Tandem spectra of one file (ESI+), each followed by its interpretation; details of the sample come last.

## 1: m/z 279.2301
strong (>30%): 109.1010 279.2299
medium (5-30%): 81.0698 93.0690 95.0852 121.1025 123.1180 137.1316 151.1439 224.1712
Composition C18H31O2+; not identified further. Observed at 6.3 min.
Peak formulas, by exact mass: m/z 81.0698 C6H9+ loss of C12H22O2; m/z 93.0690 C7H9+ loss of C11H22O2; m/z 95.0852 C7H11+ loss of C11H20O2; m/z 109.1010 C8H13+ loss of C10H18O2; m/z 137.1316 C10H17+ loss of C8H14O2; m/z 279.2299 precursor

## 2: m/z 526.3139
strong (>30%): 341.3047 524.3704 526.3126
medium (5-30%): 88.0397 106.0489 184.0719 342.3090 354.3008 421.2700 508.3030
Lipid LPS 18:0 (C24H48NO9P, [M+H]+); chains and positions are not fixed. Observed at 5.8 min.
Peak formulas, by exact mass: m/z 88.0397 C3H6NO2+; m/z 106.0489 C3H8NO3+; m/z 184.0719 C5H15NO4P+; m/z 341.3047 C21H41O3+ loss of C3H8NO6P; m/z 354.3008 C21H40NO3+ loss of C3H9O6P; m/z 421.2700 C21H42O6P+ loss of C3H7NO3; m/z 508.3030 C24H47NO8P+ loss of H2O; m/z 526.3126 precursor

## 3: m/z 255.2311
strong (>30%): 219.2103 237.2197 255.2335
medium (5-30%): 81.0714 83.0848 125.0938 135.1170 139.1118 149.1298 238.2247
Composition C16H31O2+; not identified further. Class: Lactones. Observed at 6.7 min.
Peak formulas, by exact mass: m/z 83.0848 C6H11+ loss of C10H20O2; m/z 135.1170 C10H15+ loss of C6H16O2; m/z 139.1118 C9H15O+ loss of C7H16O; m/z 219.2103 C16H27+ loss of 2 H2O; m/z 237.2197 C16H29O+ loss of H2O; m/z 255.2335 precursor

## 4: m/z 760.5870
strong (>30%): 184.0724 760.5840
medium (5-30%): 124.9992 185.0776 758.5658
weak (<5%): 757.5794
Lipid: PC 34:1 (C42H82NO8P, [M+H]+). Observed at 6.6 min.
Peak formulas, by exact mass: m/z 124.9992 C2H6O4P+; m/z 184.0724 C5H15NO4P+; m/z 760.5840 precursor

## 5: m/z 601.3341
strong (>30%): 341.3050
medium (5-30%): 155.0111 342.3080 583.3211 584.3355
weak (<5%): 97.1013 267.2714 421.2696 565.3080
Lipid LPI 18:0 (C27H53O12P, [M+H]+); chains and positions are not fixed. Observed at 5.5 min.
Peak formulas, by exact mass: m/z 155.0111 C3H8O5P+; m/z 341.3050 C21H41O3+; m/z 583.3211 C27H52O11P+ loss of H2O

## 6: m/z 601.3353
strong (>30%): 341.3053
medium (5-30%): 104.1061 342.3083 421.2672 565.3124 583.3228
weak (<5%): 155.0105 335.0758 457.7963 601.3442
Lipid LPI 18:0 (C27H53O12P, [M+H]+); chains and positions are not fixed. Observed at 5.5 min.
Peak formulas, by exact mass: m/z 155.0105 C3H8O5P+; m/z 335.0758 C9H20O11P+; m/z 341.3053 C21H41O3+; m/z 421.2672 C21H42O6P+ loss of C6H12O6; m/z 565.3124 C27H50O10P+ loss of 2 H2O; m/z 583.3228 C27H52O11P+ loss of H2O

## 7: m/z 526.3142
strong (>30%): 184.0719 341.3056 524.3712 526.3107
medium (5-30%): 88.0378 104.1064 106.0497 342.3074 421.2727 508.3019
Lipid LPS 18:0 (C24H48NO9P, [M+H]+); chains and positions are not fixed. Observed at 5.8 min.
Peak formulas, by exact mass: m/z 104.1064 C5H14NO+; m/z 106.0497 C3H8NO3+; m/z 184.0719 C5H15NO4P+; m/z 341.3056 C21H41O3+ loss of C3H8NO6P; m/z 421.2727 C21H42O6P+ loss of C3H7NO3; m/z 508.3019 C24H47NO8P+ loss of H2O; m/z 526.3107 precursor

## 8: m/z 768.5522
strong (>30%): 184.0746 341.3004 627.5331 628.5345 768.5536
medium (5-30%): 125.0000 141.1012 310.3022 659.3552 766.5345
Composition C43H79NO8P+; not identified further. Observed at 6.0 min.
Peak formulas, by exact mass: m/z 125.0000 C2H6O4P+; m/z 184.0746 C12H10NO+; m/z 627.5331 C41H71O4+ loss of C2H8NO4P; m/z 768.5536 precursor

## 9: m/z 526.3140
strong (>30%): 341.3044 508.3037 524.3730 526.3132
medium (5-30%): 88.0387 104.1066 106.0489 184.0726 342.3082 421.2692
Lipid LPS 18:0 (C24H48NO9P, [M+H]+); chains and positions are not fixed. Observed at 5.8 min.
Peak formulas, by exact mass: m/z 88.0387 C3H6NO2+; m/z 104.1066 C5H14NO+; m/z 106.0489 C3H8NO3+; m/z 184.0726 C5H15NO4P+; m/z 341.3044 C21H41O3+ loss of C3H8NO6P; m/z 421.2692 C21H42O6P+ loss of C3H7NO3; m/z 508.3037 C24H47NO8P+ loss of H2O; m/z 526.3132 precursor

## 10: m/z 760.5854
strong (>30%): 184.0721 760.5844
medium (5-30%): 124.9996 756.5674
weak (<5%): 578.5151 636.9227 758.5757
Level 3: PC 34:1 | C42H82NO8P | [M+H]+. Observed at 6.7 min.
Peak formulas, by exact mass: m/z 124.9996 C2H6O4P+; m/z 184.0721 C5H15NO4P+; m/z 760.5844 precursor

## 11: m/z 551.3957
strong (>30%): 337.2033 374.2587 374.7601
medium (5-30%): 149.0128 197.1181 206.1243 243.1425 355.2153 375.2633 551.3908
No annotation. Observed at 6.2 min.

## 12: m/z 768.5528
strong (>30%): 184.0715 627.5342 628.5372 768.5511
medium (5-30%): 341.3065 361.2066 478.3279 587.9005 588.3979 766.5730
Composition C43H79NO8P+; not identified further. Class: Glycerophospholipids. Observed at 6.4 min.
Peak formulas, by exact mass: m/z 184.0715 C5H15NO4P+; m/z 478.3279 C24H49NO6P+; m/z 588.3979 C31H59NO7P+ loss of C12H20O; m/z 627.5342 C41H71O4+ loss of C2H8NO4P; m/z 628.5372 C37H75NO4P+ loss of C6H4O4; m/z 768.5511 precursor

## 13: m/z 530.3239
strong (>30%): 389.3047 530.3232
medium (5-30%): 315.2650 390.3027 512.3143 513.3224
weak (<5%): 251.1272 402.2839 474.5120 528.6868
Level 3: LPE 22:4 | C27H48NO7P | [M+H]+. Observed at 4.8 min.
Peak formulas, by exact mass: m/z 251.1272 C14H19O4+; m/z 315.2650 C22H35O+; m/z 389.3047 C25H41O3+ loss of C2H8NO4P; m/z 512.3143 C27H47NO6P+ loss of H2O; m/z 530.3232 precursor

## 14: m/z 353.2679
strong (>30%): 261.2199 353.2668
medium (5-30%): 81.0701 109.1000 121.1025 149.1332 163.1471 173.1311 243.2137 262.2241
C21H37O4+; most likely C21H36O4 as [M+H]+. No structure assigned. Observed at 5.6 min.
Peak formulas, by exact mass: m/z 81.0701 C6H9+; m/z 109.1000 C8H13+; m/z 149.1332 C11H17+; m/z 163.1471 C12H19+ loss of C9H18O4; m/z 173.1311 C13H17+ loss of C8H20O4; m/z 261.2199 C18H29O+ loss of C3H8O3; m/z 353.2668 precursor

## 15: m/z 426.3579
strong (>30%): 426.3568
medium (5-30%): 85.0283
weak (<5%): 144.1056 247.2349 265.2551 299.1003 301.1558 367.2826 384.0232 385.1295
Composition C25H48NO4+; not identified further. Class: Fatty Acyls. Observed at 5.1 min.
Peak formulas, by exact mass: m/z 85.0283 C4H5O2+; m/z 367.2826 C22H39O4+ loss of C3H9N; m/z 426.3568 precursor

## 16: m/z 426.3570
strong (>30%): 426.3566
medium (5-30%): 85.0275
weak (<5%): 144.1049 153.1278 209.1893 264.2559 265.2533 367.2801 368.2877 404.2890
Composition C25H48NO4+; not identified further. Observed at 5.2 min.
Peak formulas, by exact mass: m/z 85.0275 C4H5O2+; m/z 153.1278 C10H17O+; m/z 209.1893 C14H25O+; m/z 265.2533 C18H33O+ loss of C7H15NO3; m/z 426.3566 precursor

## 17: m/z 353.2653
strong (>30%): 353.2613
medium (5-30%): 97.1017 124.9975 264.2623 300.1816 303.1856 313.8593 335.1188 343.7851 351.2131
Unassigned. Observed at 6.7 min.

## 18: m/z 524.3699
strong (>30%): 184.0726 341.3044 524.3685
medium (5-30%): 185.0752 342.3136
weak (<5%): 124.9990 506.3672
[M+H]+ of LPC 18:0, C26H54NO7P (rule-based lipid annotation). Observed at 5.2 min.
Peak formulas, by exact mass: m/z 124.9990 C2H6O4P+; m/z 184.0726 C5H15NO4P+; m/z 341.3044 C21H41O3+ loss of C5H14NO4P; m/z 342.3136 C24H40N+ loss of C2H15O7P; m/z 524.3685 precursor

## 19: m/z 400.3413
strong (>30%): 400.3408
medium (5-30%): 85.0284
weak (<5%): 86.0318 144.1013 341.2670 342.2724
Level 3: CAR 16:0 | C23H45NO4 | [M+H]+. Observed at 4.9 min.
Peak formulas, by exact mass: m/z 85.0284 C4H5O2+; m/z 144.1013 C7H14NO2+; m/z 341.2670 C20H37O4+ loss of C3H9N; m/z 400.3408 precursor

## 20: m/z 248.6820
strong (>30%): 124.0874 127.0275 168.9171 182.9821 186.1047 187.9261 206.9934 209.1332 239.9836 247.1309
Unassigned. Observed at 4.9 min.

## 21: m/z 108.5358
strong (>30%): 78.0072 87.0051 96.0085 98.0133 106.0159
No annotation. Observed at 6.5 min.

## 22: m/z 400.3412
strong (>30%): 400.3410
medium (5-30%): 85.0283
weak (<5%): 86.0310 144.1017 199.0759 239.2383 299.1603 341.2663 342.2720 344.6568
[M+H]+ of CAR 16:0, C23H45NO4 (rule-based lipid annotation). The spectrum gives chain length, not branching or attachment site. Observed at 4.9 min.
Peak formulas, by exact mass: m/z 85.0283 C4H5O2+; m/z 144.1017 C7H14NO2+; m/z 239.2383 C16H31O+ loss of C7H15NO3; m/z 341.2663 C20H37O4+ loss of C3H9N; m/z 400.3410 precursor

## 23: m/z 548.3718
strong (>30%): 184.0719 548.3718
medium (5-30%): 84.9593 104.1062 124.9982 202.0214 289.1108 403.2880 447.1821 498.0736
Lipid: LPC 20:2 (C28H54NO7P, [M+H]+). Observed at 5.0 min.
Peak formulas, by exact mass: m/z 104.1062 C5H14NO+; m/z 184.0719 C5H15NO4P+; m/z 548.3718 precursor

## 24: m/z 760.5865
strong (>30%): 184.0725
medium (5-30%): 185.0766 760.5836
Lipid: PC 34:1 (C42H82NO8P, [M+H]+). Only the total of carbons and double bonds is known. Observed at 6.7 min.
Peak formulas, by exact mass: m/z 184.0725 C5H15NO4P+; m/z 760.5836 precursor

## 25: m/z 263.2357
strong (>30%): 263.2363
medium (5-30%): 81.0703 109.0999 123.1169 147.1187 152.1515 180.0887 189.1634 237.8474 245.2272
Composition C18H31O+; not identified further. May be an in-source fragment. Observed at 6.1 min.
Peak formulas, by exact mass: m/z 81.0703 C6H9+ loss of C12H22O; m/z 109.0999 C8H13+ loss of C10H18O; m/z 123.1169 C9H15+ loss of C9H16O; m/z 189.1634 C14H21+ loss of C4H10O; m/z 245.2272 C18H29+ loss of H2O; m/z 263.2363 precursor

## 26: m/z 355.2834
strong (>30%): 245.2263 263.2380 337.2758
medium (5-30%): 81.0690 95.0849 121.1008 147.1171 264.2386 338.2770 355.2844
Level 3: C21H38O4 | [M+H]+ | MG 18:2 or isomer. Observed at 6.1 min.
Peak formulas, by exact mass: m/z 81.0690 C6H9+; m/z 95.0849 C7H11+; m/z 121.1008 C9H13+; m/z 147.1171 C11H15+; m/z 245.2263 C18H29+ loss of C3H10O4; m/z 263.2380 C18H31O+ loss of C3H8O3; m/z 337.2758 C21H37O3+ loss of H2O; m/z 355.2844 precursor

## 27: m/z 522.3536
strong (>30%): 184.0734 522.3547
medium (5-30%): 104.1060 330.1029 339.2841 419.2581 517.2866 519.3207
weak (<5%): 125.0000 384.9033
Fragments are those of a lysophosphatidylcholine. Mass fits LPC 18:1, C26H52NO7P, as [M+H]+. Observed at 4.9 min.
Peak formulas, by exact mass: m/z 104.1060 C5H14NO+; m/z 125.0000 C2H6O4P+; m/z 184.0734 C5H15NO4P+; m/z 522.3547 precursor

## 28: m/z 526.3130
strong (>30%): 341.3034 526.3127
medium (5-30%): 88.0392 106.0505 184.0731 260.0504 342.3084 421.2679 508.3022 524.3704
Lipid LPS 18:0 (C24H48NO9P, [M+H]+); chains and positions are not fixed. Observed at 5.9 min.
Peak formulas, by exact mass: m/z 88.0392 C3H6NO2+; m/z 106.0505 C3H8NO3+; m/z 184.0731 C5H15NO4P+; m/z 341.3034 C21H41O3+ loss of C3H8NO6P; m/z 421.2679 C21H42O6P+ loss of C3H7NO3; m/z 508.3022 C24H47NO8P+ loss of H2O; m/z 526.3127 precursor

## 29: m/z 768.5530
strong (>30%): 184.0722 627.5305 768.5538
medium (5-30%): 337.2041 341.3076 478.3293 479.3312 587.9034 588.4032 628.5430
Composition C43H79NO8P+; not identified further. Observed at 6.3 min.
Peak formulas, by exact mass: m/z 184.0722 C5H15NO4P+; m/z 478.3293 C24H49NO6P+; m/z 479.3312 C28H48O4P+; m/z 588.4032 C31H59NO7P+ loss of C12H20O; m/z 627.5305 C41H71O4+ loss of C2H8NO4P; m/z 628.5430 C37H75NO4P+ loss of C6H4O4; m/z 768.5538 precursor

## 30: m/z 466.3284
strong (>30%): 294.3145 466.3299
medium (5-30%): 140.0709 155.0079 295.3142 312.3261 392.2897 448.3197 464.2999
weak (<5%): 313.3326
C23H49NO6P+; most likely C23H48NO6P as [M+H]+. No structure assigned. Observed at 5.7 min.
Peak formulas, by exact mass: m/z 140.0709 C7H10NO2+; m/z 294.3145 C20H40N+ loss of C3H9O6P; m/z 312.3261 C20H42NO+ loss of C3H7O5P; m/z 392.2897 C20H43NO4P+ loss of C3H6O2; m/z 448.3197 C23H47NO5P+ loss of H2O; m/z 466.3299 precursor
Structure candidates for C23H48NO6P [M+H]+, most likely first: CCCCCCCCC=CCCCCCCCCNCCOP(=O)(O)OCC(O)CO (in silico): 0.09; something else: 0.91

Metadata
Source: Mus musculus
MS platform: maXis
Project: CalTech murine model autism study
